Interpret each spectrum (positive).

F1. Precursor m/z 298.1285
69.0339 <14%> (C4H5O+) | 73.0651 <60%> (C4H9O+) | 84.0809 <14%> (C5H10N+) | 85.0285 <100%> (C4H5O2+) | 87.0442 <25%> (C4H7O2+) | 89.0599 <14%> (C4H9O2+) | 97.0285 <23%> (C5H5O2+) | 99.0441 <12%> (C5H7O2+) | 101.0598 <17%> (C5H9O2+) | 120.0809 <43%> (C8H10N+) | 127.0392 <37%> (C6H7O3+) | 131.0581 <18%> | 132.0812 <24%> (C9H10N+) | 137.0462 <52%> | 145.0498 <56%> (C6H9O4+) | 152.0572 <13%> | 195.0115 <12%> | 216.1023 <11%> (C13H14NO2+) | 234.1126 <90%> (C13H16NO3+) | 235.1159 <17%> | 252.1233 <16%> (C13H18NO4+) | 258.0645 <12%> | 262.1075 <77%> (C14H16NO4+) | 263.1109 <14%> | 276.0756 <26%> | 280.1179 <94%> (C14H18NO5+) | 281.1496 <11%> | 298.1289 <28%> (precursor)
C14H20NO6+; most likely C14H19NO6 as [M+H]+. No structure assigned. RT = 36 s

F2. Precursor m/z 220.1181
57.0704 <3%> (C4H9+) | 59.0496 <2%> (C3H7O+) | 67.0546 <2%> (C5H7+) | 69.0702 <3%> (C5H9+) | 70.0291 <2%> (C3H4NO+) | 72.0447 <8%> (C3H6NO+) | 73.0287 <2%> (C3H5O2+) | 85.0649 <7%> (C5H9O+) | 86.0966 <2%> (C5H12N+) | 90.0550 <100%> (C3H8NO2+) | 91.0584 <3%> | 95.0492 <3%> (C6H7O+) | 98.0237 <8%> (C4H4NO2+) | 103.0755 <7%> (C5H11O2+ (piece *C(O)C(C)(C)CO)) | 116.0344 <15%> (C4H6NO3+ (piece *C(=O)NCCC(=O)O)) | 124.0760 <12%> (C7H10NO+) | 142.0865 <6%> (C7H12NO2+) | 160.0969 <2%> (C7H14NO3+ (piece *CNC(=O)C(O)C(C)(C)CO)) | 166.0864 <3%> (C9H12NO2+) | 174.1127 <3%> (C8H16NO3+) | 184.0972 <22%> (C9H14NO3+) | 185.1005 <2%> | 202.1079 <31%> (C9H16NO4+) | 203.1113 <3%> | 220.1181 <34%> (precursor)
Neutral formula C9H17NO5 ([M+H]+); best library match pantothenic acid, SMILES CC(C)(CO)C(O)C(=O)NCCC(=O)O. (Organic oxygen compounds > Organooxygen compounds). RT = 36 s

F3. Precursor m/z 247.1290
69.0702 <13%> (C5H9+) | 85.0398 <4%> (C3H5N2O+) | 86.0966 <100%> (C5H12N+) | 87.0554 <3%> (C3H7N2O+) | 87.0999 <5%> | 88.0394 <48%> (C3H6NO2+) | 98.0238 <8%> (C4H4NO2+) | 110.0239 <7%> (C5H4NO2+) | 113.1074 <4%> (C6H13N2+) | 116.0708 <6%> (C5H10NO2+) | 124.0397 <5%> (C6H6NO2+) | 132.1022 <64%> (C6H14NO2+) | 133.1055 <6%> | 141.1026 <39%> (C7H13N2O+) | 156.1021 <13%> (C8H14NO2+) | 166.0865 <35%> (C9H12NO2+) | 167.0897 <3%> | 183.1132 <12%> (C9H15N2O2+) | 184.0431 <5%> | 184.0972 <7%> (C9H14NO3+) | 187.1081 <19%> (C8H15N2O3+) | 201.1239 <85%> (C9H17N2O3+) | 202.1272 <9%> | 212.0920 <29%> (C10H14NO4+) | 213.0959 <4%> | 229.1183 <13%> (C10H17N2O4+) | 230.0487 <4%> | 247.1290 <14%> (precursor)
C10H18N2O5, seen as [M+H]+. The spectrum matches aspartylleucine, CC(C)CC(NC(=O)C(N)CC(=O)O)C(=O)O (MSI level 2). Isomers are not excluded. (Organic acids and derivatives > Carboxylic acids and derivatives). RT = 37 s

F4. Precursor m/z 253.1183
70.0654 <2%> (C4H8N+) | 71.0495 <1%> | 72.0810 <2%> (C4H10N+) | 84.0808 <1%> | 87.0442 <7%> (C4H7O2+) | 96.0444 <17%> (C5H6NO+) | 100.0757 <2%> (C5H10NO+) | 110.0604 <1%> | 112.0760 <1%> | 124.0760 <2%> | 130.0866 <1%> | 136.0394 <1%> | 137.0463 <7%> | 137.0601 <1%> | 142.0477 <2%> | 154.0500 <1%> | 180.9898 <2%> | 206.1293 <1%> | 207.1131 <42%> (C11H15N2O2+) | 208.0961 <1%> | 208.1167 <5%> | 211.1057 <2%> | 219.1129 <1%> | 236.0920 <1%> | 236.1282 <1%> | 237.1235 <2%> | 237.1600 <1%> | 253.1183 <100%> (precursor)
Ion formula C12H17N2O4+; adduct and structure open. RT = 39 s

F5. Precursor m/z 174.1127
55.0547 <7%> (C4H7+) | 57.0340 <6%> (C3H5O+) | 57.0704 <15%> (C4H9+) | 69.0338 <6%> (C4H5O+) | 70.0655 <9%> (C4H8N+) | 72.0811 <11%> (C4H10N+) | 74.0240 <92%> (C2H4NO2+) | 81.0337 <100%> (C5H5O+) | 83.0857 <13%> (C6H11+) | 85.0649 <31%> (C5H9O+) | 86.0966 <43%> (C5H12N+) | 87.0442 <26%> (C4H7O2+) | 93.0701 <6%> (C7H9+) | 97.0285 <18%> (C5H5O2+) | 97.0649 <16%> (C6H9O+) | 99.0442 <8%> (C5H7O2+) | 101.0962 <41%> (C6H13O+) | 114.0552 <12%> (C5H8NO2+) | 116.0708 <9%> (C5H10NO2+) | 125.0027 <7%> | 128.0709 <6%> (C6H10NO2+) | 128.1073 <37%> (C7H14NO+) | 129.0549 <8%> (C6H9O3+) | 139.0756 <19%> (C8H11O2+) | 156.1385 <33%> | 157.0497 <41%> | 157.0860 <7%> (C8H13O3+) | 174.1127 <16%> (precursor)
C8H16NO3+; most likely C8H15NO3 as [M+H]+. No structure assigned. Likely class: Carboxylic acids and derivatives. RT = 40 s.
Possible structures for C8H15NO3 [M+H]+ (probability): 2-amino-4-oxooctanoic acid, CCCCC(=O)CC(N)C(=O)O (0.13) | CC(C)CC(=O)CC(N)C(=O)O (in silico) (0.05) | other (0.82)

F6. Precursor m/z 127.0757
55.0183 <3%> | 55.0547 <3%> | 57.0340 <11%> (C3H5O+) | 67.0546 <4%> (C5H7+) | 68.9825 <2%> | 71.0495 <9%> (C4H7O+) | 79.0545 <15%> (C6H7+) | 81.0337 <15%> (C5H5O+) | 81.0701 <61%> (C6H9+) | 82.0139 <3%> | 82.0653 <9%> | 82.0734 <4%> | 83.0493 <6%> (C5H7O+) | 84.9598 <9%> | 85.0286 <100%> (C4H5O2+) | 85.0649 <10%> (C5H9O+) | 86.0319 <4%> | 86.9928 <5%> | 100.0245 <13%> | 100.0758 <3%> | 105.0035 <8%> | 108.0445 <7%> | 109.0286 <6%> | 109.0650 <12%> (C7H9O+) | 110.0089 <3%> | 110.0603 <3%> | 118.0351 <2%> | 127.0758 <35%> (precursor)
Ion formula C7H11O2+; adduct and structure open. RT = 40 s

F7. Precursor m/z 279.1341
70.0655 <16%> (C4H8N+ pyrrolinium (proline/pyrrolidine immonium)) | 91.0543 <3%> (C7H7+ benzyl/tropylium) | 114.0551 <3%> (C5H8NO2+ (piece *N1CCCC1C(=O)O)) | 116.0708 <100%> (C5H10NO2+ (piece *N1CCCC1C(=O)O)) | 117.0741 <6%> | 119.0494 <5%> (C8H7O+) | 120.0811 <9%> (C8H10N+ phenylalanine immonium) | 121.0650 <2%> (C8H9O+) | 136.0761 <99%> (C8H10NO+ tyrosine immonium) | 137.0794 <6%> | 147.0444 <3%> (C9H7O2+) | 262.1075 <5%> (C14H16NO4+) | 279.1338 <22%> (precursor)
C14H18N2O4, seen as [M+H]+. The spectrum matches tyrosyl-proline, NC(Cc1ccc(O)cc1)C(=O)N1CCCC1C(=O)O (MSI level 2). Belongs to Carboxylic acids and derivatives. RT = 41 s

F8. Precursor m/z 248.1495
56.0500 <6%> (C3H6N+) | 69.0703 <16%> (C5H9+) | 70.0655 <9%> (C4H8N+) | 86.0966 <100%> (C5H12N+) | 87.0999 <18%> | 88.0394 <63%> (C3H6NO2+) | 104.0530 <13%> | 110.0240 <9%> (C5H4NO2+) | 125.0964 <9%> (C8H13O+) | 132.1022 <86%> (C6H14NO2+) | 133.1056 <17%> | 134.0813 <18%> (C5H12NO3+) | 141.1026 <27%> | 142.1061 <6%> | 160.0972 <8%> (C7H14NO3+) | 166.0864 <31%> (C9H12NO2+) | 167.0896 <11%> | 167.1069 <6%> (C10H15O2+) | 183.1130 <9%> | 184.0970 <12%> (C9H14NO3+) | 185.0815 <6%> (C9H13O4+) | 187.1079 <17%> | 201.1239 <53%> | 202.1272 <12%> | 212.0922 <23%> | 213.0958 <6%> | 229.1191 <8%> | 248.1494 <8%> (precursor)
C11H22NO5+; most likely C11H21NO5 as [M+H]+. No structure assigned. Likely class: Carboxylic acids and derivatives. RT = 42 s

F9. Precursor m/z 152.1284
57.0340 <3%> | 59.0496 <100%> (C3H7O+) | 60.0530 <4%> | 86.9928 <3%> | 89.0598 <6%> (C4H9O2+) | 91.0542 <3%> | 95.0492 <6%> | 96.0444 <6%> | 100.0245 <9%> | 101.0253 <5%> | 102.0220 <5%> | 105.0035 <3%> | 106.0653 <5%> | 107.0857 <3%> | 109.0762 <4%> | 110.0089 <4%> | 110.0603 <4%> | 111.0096 <3%> | 111.0441 <3%> | 111.0807 <6%> | 112.0065 <3%> | 117.0911 <7%> (C6H13O2+) | 124.0761 <5%> | 125.0599 <3%> | 125.0713 <9%> | 128.0195 <16%> | 129.0200 <11%> | 130.0172 <16%>
C6H18NO3+; most likely C6H14O3 as [M+NH4]+. No structure assigned. Likely class: Organooxygen compounds. RT = 42 s.
Possible structures for C6H14O3 [M+NH4]+ (probability): poly(propylene glycol) macromolecule, CC(O)COC(C)CO (0.11) | 1,1'-oxydi-2-propanol, CC(O)COCC(C)O (0.07) | other (0.82)

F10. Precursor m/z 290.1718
70.0654 <30%> (C4H8N+) | 72.0811 <26%> (C4H10N+) | 74.0603 <30%> (C3H8NO+) | 81.0336 <9%> (C5H5O+) | 84.0809 <16%> (C5H10N+) | 86.0601 <33%> (C4H8NO+) | 86.0966 <100%> (C5H12N+) | 96.0444 <14%> (C5H6NO+) | 111.0443 <10%> (C6H7O2+) | 113.0711 <31%> (C5H9N2O+) | 123.0447 <10%> (C7H7O2+) | 131.0819 <82%> (C5H11N2O2+) | 132.1024 <61%> (C6H14NO2+) | 141.0667 <8%> (C6H9N2O2+) | 143.1184 <12%> (C7H15N2O+) | 159.0276 <12%> (C4H5N3O4+•) | 159.0766 <63%> (C6H11N2O3+) | 175.0231 <8%> | 176.0663 <14%> (C5H10N3O4+) | 180.0661 <20%> (C9H10NO3+) | 214.1630 <13%> | 226.0710 <36%> | 244.0974 <8%> | 272.0919 <21%> | 272.1610 <20%> (C12H22N3O4+) | 273.0941 <16%> | 273.1642 <8%> | 274.1070 <11%>
C12H24N3O5+; most likely C12H23N3O5 as [M+H]+. No structure assigned. Likely class: Carboxylic acids and derivatives. RT = 43 s.
Possible structures for C12H23N3O5 [M+H]+ (probability): Gly-Thr-Leu, CC(C)CC(NC(=O)C(NC(=O)CN)C(C)O)C(=O)O (0.14) | Gly-Thr-Ile, CCC(C)C(NC(=O)C(NC(=O)CN)C(C)O)C(=O)O (0.03) | other (0.83)

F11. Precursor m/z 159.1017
55.0183 <3%> | 55.9349 <5%> | 71.0494 <3%> | 72.9374 <3%> | 81.0701 <8%> (C6H9+) | 90.0550 <4%> | 90.9478 <2%> | 95.0856 <7%> (C7H11+) | 97.0649 <100%> (C6H9O+) | 98.0683 <7%> | 100.0758 <3%> | 101.0598 <3%> | 113.0598 <3%> | 113.9639 <23%> | 123.0806 <7%> (C8H11O+) | 125.0600 <2%> | 128.9510 <6%> | 131.9745 <6%> | 135.9457 <3%> | 141.0913 <43%> (C8H13O2+) | 142.0866 <4%> | 142.0947 <4%> | 146.9615 <2%>
C8H15O3+; most likely C8H14O3 as [M+H]+. No structure assigned. RT = 44 s

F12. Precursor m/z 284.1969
70.0655 <2%> | 81.0449 <21%> (C4H5N2+) | 84.0445 <2%> | 84.0809 <5%> (C5H10N+) | 89.0598 <4%> | 95.0605 <6%> (C5H7N2+) | 98.0601 <3%> | 107.0605 <27%> (C6H7N2+) | 116.0709 <3%> | 124.0872 <24%> (C6H10N3+) | 125.0712 <27%> (C6H9N2O+) | 133.0861 <3%> | 134.0966 <2%> | 142.0979 <26%> (C6H12N3O+) | 156.0810 <2%> | 180.0657 <3%> | 183.1129 <4%> | 184.1084 <3%> | 208.0610 <2%> | 239.1492 <2%> | 248.1759 <27%> (C14H22N3O+) | 249.1794 <4%> | 266.1385 <4%> | 266.1865 <100%> (C14H24N3O2+) | 267.1903 <15%> | 284.1970 <78%> (precursor)
C14H26N3O3+; most likely C14H25N3O3 as [M+H]+. No structure assigned. RT = 44 s.
Possible structures for C14H25N3O3 [M+H]+ (probability): CCCCCC(O)CC(=O)NC(CO)Cc1cnc[nH]1 (in silico) (0.07) | CCC(O)CCCCC(=O)NC(CO)Cc1cnc[nH]1 (in silico) (0.03) | O=C(CCCCCCCO)NC(CO)Cc1cnc[nH]1 (in silico) (0.03) | other (0.87)

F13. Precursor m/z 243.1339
70.0655 <6%> (C4H8N+) | 72.0811 <6%> (C4H10N+) | 83.0493 <4%> (C5H7O+) | 84.0445 <51%> (C4H6NO+) | 84.0809 <5%> (C5H10N+) | 86.0965 <74%> (C5H12N+) | 87.0442 <87%> (C4H7O2+) | 88.0475 <11%> | 93.0701 <4%> | 98.0966 <31%> (C6H12N+) | 100.1121 <7%> (C6H14N+) | 123.0443 <5%> (C7H7O2+) | 123.0806 <5%> (C8H11O+) | 129.0660 <6%> (C5H9N2O2+) | 131.0707 <9%> (C6H11O3+) | 132.1022 <50%> (C6H14NO2+) | 137.0601 <5%> (C8H9O2+) | 141.0662 <5%> (C6H9N2O2+) | 152.0708 <7%> (C8H10NO2+) | 156.1387 <7%> (C9H18NO+) | 175.0968 <100%> (C8H15O4+) | 176.1002 <22%> | 180.0658 <20%> (C9H10NO3+) | 193.1074 <7%> | 197.1289 <48%> (C10H17N2O2+) | 198.0764 <4%> | 226.1081 <4%> (C11H16NO4+) | 243.1343 <11%> (precursor)
Ion formula C11H19N2O4+; adduct and structure open. RT = 44 s

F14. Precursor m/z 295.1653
67.0545 <2%> (C5H7+) | 70.0655 <2%> (C4H8N+) | 71.0494 <2%> (C4H7O+) | 72.0811 <2%> (C4H10N+) | 81.0337 <2%> (C5H5O+) | 84.0809 <30%> (C5H10N+) | 85.0649 <3%> (C5H9O+) | 85.0842 <3%> | 86.0966 <4%> (C5H12N+) | 88.0758 <5%> (C4H10NO+) | 91.8904 <1%> | 96.0445 <12%> (C5H6NO+) | 102.0914 <2%> (C5H12NO+) | 113.0600 <2%> (C6H9O2+) | 116.0707 <2%> (C5H10NO2+) | 130.0866 <37%> (C6H12NO2+) | 131.0898 <3%> | 137.0462 <2%> | 138.1280 <4%> (C9H16N+) | 154.1230 <2%> (C9H16NO+) | 163.0500 <2%> (C8H7N2O2+) | 165.0546 <1%> | 182.1180 <2%> (C10H16NO2+) | 200.1286 <6%> (C10H18NO3+) | 225.1234 <4%> (C11H17N2O3+) | 251.1141 <1%> | 278.1395 <1%> | 295.1655 <100%> (precursor)
Ion formula C15H23N2O4+; adduct and structure open. Likely class: Carboxylic acids and derivatives. RT = 45 s

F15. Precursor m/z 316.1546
69.0705 <2%> (C5H9+) | 70.0654 <4%> (C4H8N+) | 72.0812 <2%> (C4H10N+) | 84.0810 <4%> (C5H10N+) | 86.0965 <8%> (C5H12N+) | 91.8919 <2%> | 102.0551 <3%> (C4H8NO2+) | 116.0709 <5%> (C5H10NO2+) | 126.0916 <2%> (C7H12NO+) | 129.1022 <2%> | 149.0597 <11%> (C9H9O2+) | 150.0636 <2%> | 168.0139 <2%> | 169.0612 <3%> | 176.8037 <2%> | 184.1086 <4%> | 186.0880 <2%> | 193.8835 <2%> | 201.1240 <5%> | 213.0328 <2%> | 226.1184 <4%> | 228.1021 <27%> (C14H14NO2+) | 229.1101 <39%> (C14H15NO2+•) | 230.1144 <6%> | 272.1245 <2%> | 281.1383 <2%> | 305.6730 <2%> | 316.1546 <100%> (precursor)
Ion formula C18H22NO4+; adduct and structure open. RT = 46 s

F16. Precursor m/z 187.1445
69.0702 <2%> (C5H9+) | 72.0447 <6%> (C3H6NO+) | 86.0966 <66%> (C5H12N+) | 87.0999 <3%> | 128.1073 <82%> (C7H14NO+ (piece *CCCCCNC(C)=O)) | 129.1106 <6%> | 145.1339 <100%> (C7H17N2O+) | 146.1371 <8%> | 169.1337 <3%> (C9H17N2O+) | 187.1445 <25%> (precursor)
C9H18N2O2, seen as [M+H]+. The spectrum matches N-(5-acetamidopentyl)acetamide, CC(=O)NCCCCCNC(C)=O (MSI level 2). (Organic acids and derivatives > Carboxylic acids and derivatives). RT = 47 s

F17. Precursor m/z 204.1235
70.0655 <42%> (C4H8N+) | 71.0495 <38%> (C4H7O+) | 79.0545 <12%> (C6H7+) | 81.0700 <18%> (C6H9+) | 88.0758 <21%> (C4H10NO+) | 95.0857 <16%> (C7H11+) | 97.0650 <24%> (C6H9O+) | 99.0442 <11%> (C5H7O2+) | 109.0651 <100%> (C7H9O+) | 113.0962 <21%> (C7H13O+) | 121.0652 <19%> (C8H9O+) | 123.0806 <39%> (C8H11O+) | 125.0598 <13%> (C7H9O2+) | 125.0966 <11%> (C8H13O+) | 126.0550 <19%> (C6H8NO2+) | 127.0755 <26%> (C7H11O2+) | 134.0814 <77%> (C5H12NO3+) | 139.0757 <11%> (C8H11O2+) | 141.0913 <20%> (C8H13O2+) | 143.0707 <14%> (C7H11O3+) | 151.0755 <28%> (C9H11O2+) | 155.1069 <22%> | 158.1180 <26%> (C8H16NO2+) | 169.0861 <57%> (C9H13O3+) | 185.0811 <11%> | 187.0970 <28%> (C9H15O4+) | 188.0822 <16%> | 204.1232 <24%> (precursor)
Ion formula C9H18NO4+; adduct and structure open. RT = 48 s

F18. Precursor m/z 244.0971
70.0655 <1%> (C4H8N+) | 86.0966 <1%> | 98.0965 <2%> | 100.1122 <2%> | 108.0445 <9%> (C6H6NO+) | 109.0523 <1%> | 122.0603 <5%> (C7H8NO+) | 123.0443 <12%> (C7H7O2+) | 124.0476 <1%> | 126.0553 <4%> (C6H8NO2+) | 134.0603 <1%> (C8H8NO+) | 140.1438 <1%> | 194.1180 <1%> | 244.0971 <100%> (precursor)
C14H14NO3+; most likely C14H13NO3 as [M+H]+. No structure assigned. RT = 49 s

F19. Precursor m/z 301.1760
69.0703 <4%> | 70.0655 <5%> (C4H8N+) | 72.0811 <31%> (C4H10N+) | 84.0810 <3%> | 86.0966 <100%> (C5H12N+) | 89.0598 <6%> (C4H9O2+) | 116.0708 <9%> (C5H10NO2+) | 126.0550 <3%> | 127.0504 <2%> | 133.0861 <2%> | 140.0709 <3%> | 142.0868 <2%> | 159.1127 <3%> | 185.1653 <64%> (C10H21N2O+) | 186.1690 <4%> | 187.1084 <3%> | 189.1236 <13%> (C8H17N2O3+) | 205.1337 <8%> (C12H17N2O+) | 211.1072 <4%> | 213.1602 <22%> (C11H21N2O2+) | 223.1082 <3%> | 223.1445 <9%> (C12H19N2O2+) | 247.1446 <5%> (C14H19N2O2+) | 265.1548 <6%> (C14H21N2O3+) | 283.1285 <6%> | 283.1649 <8%> (C14H23N2O4+) | 284.1320 <3%> | 301.1760 <97%> (precursor)
Ion formula C14H25N2O5+; adduct and structure open. RT = 49 s

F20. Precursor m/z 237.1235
82.0655 <6%> (C5H8N+) | 84.0809 <15%> (C5H10N+) | 86.0604 <6%> (C4H8NO+) | 87.0443 <6%> (C4H7O2+) | 89.0600 <5%> | 90.9769 <3%> | 94.0652 <13%> (C6H8N+) | 105.0336 <4%> (C7H5O+) | 120.0814 <5%> (C8H10N+) | 132.0481 <14%> | 132.0814 <4%> (C9H10N+) | 133.0323 <4%> | 134.0971 <3%> | 148.1124 <97%> (C10H14N+) | 149.1157 <12%> | 155.1069 <3%> | 158.0966 <23%> (C11H12N+) | 163.0755 <4%> | 163.1230 <3%> | 174.0590 <7%> | 175.1233 <100%> (C11H15N2+) | 176.1076 <7%> (C11H14NO+) | 176.1266 <12%> | 192.0668 <20%> (C10H10NO3+) | 192.1025 <10%> (C11H14NO2+) | 219.1135 <4%> (C12H15N2O2+) | 220.0970 <8%> (C12H14NO3+) | 237.1229 <10%> (precursor)
Ion formula C12H17N2O3+; adduct and structure open. RT = 50 s.
Possible structures for C12H18N2O4 [M+H-H2O]+ (probability): pyrraline, NC(CCCCn1c(C=O)ccc1CO)C(=O)O (0.15) | other (0.85)

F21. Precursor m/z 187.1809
55.9349 <4%> | 57.0704 <7%> (C4H9+) | 69.0702 <3%> | 72.0447 <4%> | 72.0811 <3%> | 81.0701 <6%> (C6H9+) | 85.0650 <10%> (C5H9O+) | 86.0966 <100%> (C5H12N+) | 87.0999 <5%> | 95.0856 <4%> (C7H11+) | 103.1231 <8%> (C5H15N2+) | 109.0650 <7%> | 114.0915 <6%> (C6H12NO+) | 123.0806 <9%> | 125.0963 <3%> | 127.0757 <3%> | 128.1073 <44%> (C7H14NO+) | 141.0912 <4%> | 142.0324 <3%> | 142.0863 <3%> | 145.1339 <52%> (C7H17N2O+) | 146.1371 <5%> | 151.0756 <4%> | 163.9402 <5%> | 169.0861 <3%> | 170.0636 <3%> | 170.1542 <29%> (C10H20NO+) | 187.1809 <53%> (precursor)
C10H23N2O+; most likely C10H22N2O as [M+H]+. No structure assigned. RT = 51 s

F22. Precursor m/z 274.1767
62.9524 <3%> | 70.0655 <5%> (C4H8N+) | 72.0811 <36%> (C4H10N+) | 81.0700 <3%> | 83.0491 <3%> | 84.0811 <3%> | 86.0965 <3%> | 86.9313 <2%> | 88.0759 <2%> | 98.0968 <3%> | 99.0440 <3%> | 116.0708 <4%> (C5H10NO2+) | 118.0864 <10%> (C5H12NO2+) | 129.1025 <100%> (C6H13N2O+) | 130.1060 <6%> | 130.1226 <3%> | 157.0971 <28%> (C7H13N2O2+) | 159.0276 <7%> | 162.1895 <2%> | 194.2379 <2%> | 239.0908 <2%> | 256.1912 <2%>
C12H24N3O4+; most likely C12H23N3O4 as [M+H]+. No structure assigned. RT = 53 s.
Possible structures for C12H23N3O4 [M+H]+ (probability): Gly-Val-Val, CC(C)C(NC(=O)C(NC(=O)CN)C(C)C)C(=O)O (0.45) | Val-Gly-Val, CC(C)C(N)C(=O)NCC(=O)NC(C(=O)O)C(C)C (0.05) | other (0.50)

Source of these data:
Organism: Homo sapiens
Instrument: Q Exactive
Study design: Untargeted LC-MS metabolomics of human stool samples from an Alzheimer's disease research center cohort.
This injection: material: stool
Project: U19 Stanford ADRC Samples
Keywords: metabolomics, stool samples
Accession: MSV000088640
